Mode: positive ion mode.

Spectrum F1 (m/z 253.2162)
(55.0552,45.2) C4H7+ loss of C12H22O2
(57.0708,49.7) C4H9+ loss of C12H20O2
(67.0551,72.2) C5H7+ loss of C11H22O2
(69.0707,60.4) C5H9+ loss of C11H20O2
(71.0863,22.5) C5H11+ loss of C11H18O2
(81.0707,97.9) C6H9+ loss of C10H20O2
(83.0863,42.7) C6H11+ loss of C10H18O2
(95.0863,100.0) C7H11+ loss of C9H18O2
(97.1019,33.8) C7H13+ loss of C9H16O2
(109.1017,55.8) C8H13+ loss of C8H16O2
Call: Composition C16H29O2+; not identified further. (p = 1.00). Retention time: 0.2 min.

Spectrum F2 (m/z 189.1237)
(60.0817,18.9) C3H10N+ loss of C5H7NO3
(72.0817,45.1) C4H10N+ loss of C4H7NO3
(84.0816,66.6) C5H10N+ loss of C3H7NO3
(86.0972,100.0) C5H12N+ loss of C3H5NO3
(91.0550,13.6) C7H7+ loss of CH10N2O3
(105.0708,11.7)
(118.0870,14.9) C5H12NO2+ loss of C3H5NO
(126.0921,11.5) C7H12NO+ loss of CH5NO2
(130.0868,33.1) C6H12NO2+ loss of C2H5NO
(189.1252,14.5) C8H17N2O3+ precursor
Call: Likely formula C8H16N2O3 ([M+H]+, ion C8H17N2O3+). (p = 0.82). Retention time: 0.5 min.

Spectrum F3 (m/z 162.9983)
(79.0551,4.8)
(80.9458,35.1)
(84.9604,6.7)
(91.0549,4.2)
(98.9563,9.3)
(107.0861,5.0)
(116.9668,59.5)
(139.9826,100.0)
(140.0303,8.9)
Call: No annotation. Retention time: 1.0 min.

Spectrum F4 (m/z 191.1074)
(79.0551,25.1) C6H7+ loss of C6H8O2
(81.0344,14.3) C5H5O+ loss of C7H10O
(81.0707,100.0) C6H9+ loss of C6H6O2
(91.0550,8.3) C7H7+ loss of C5H8O2
(109.0655,81.7) C7H9O+ loss of C5H6O
(116.9667,9.9)
(139.9827,9.6)
(145.1016,7.8) C11H13+ loss of CH2O2
(167.9776,11.7)
(191.1071,10.9) C12H15O2+ precursor
Call: Composition C12H15O2+; not identified further. (p = 0.92). Retention time: 2.4 min.
Structure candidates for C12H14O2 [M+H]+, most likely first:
Ligustilide, CCCC=C1OC(=O)C2=C1CCC=C2 (0.19)
none of these (0.81)

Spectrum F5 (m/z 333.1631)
(71.0500,7.3) C4H7O+
(90.0379,8.3) C3H8NS+
(130.0326,12.4) C5H8NOS+
(147.0921,2.0) C9H11N2+ loss of C9H14O2S
(205.0801,3.2) C11H13N2S+ loss of C7H12O2
(221.1113,39.8) C12H17N2S+ loss of C6H8O2
(241.0976,3.5)
(283.1082,3.4)
(301.1186,3.5)
(333.1637,100.0) C18H25N2O2S+ precursor
Call: Ion C18H25N2O2S+; neutral C18H24N2O2S, RDBE 8; structure open. Retention time: 2.5 min.

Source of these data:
Source: Mus musculus
Instrument: Q Exactive Plus
Preparation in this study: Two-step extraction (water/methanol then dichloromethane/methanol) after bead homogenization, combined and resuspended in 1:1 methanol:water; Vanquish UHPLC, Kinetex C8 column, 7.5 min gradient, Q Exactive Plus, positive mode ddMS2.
Material: lung tissue
Extract: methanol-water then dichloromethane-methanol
Health: influenza
Treatment: influenza A virus infection
Latitude and longitude as deposited: 35.19 N, 97.44 W
Method: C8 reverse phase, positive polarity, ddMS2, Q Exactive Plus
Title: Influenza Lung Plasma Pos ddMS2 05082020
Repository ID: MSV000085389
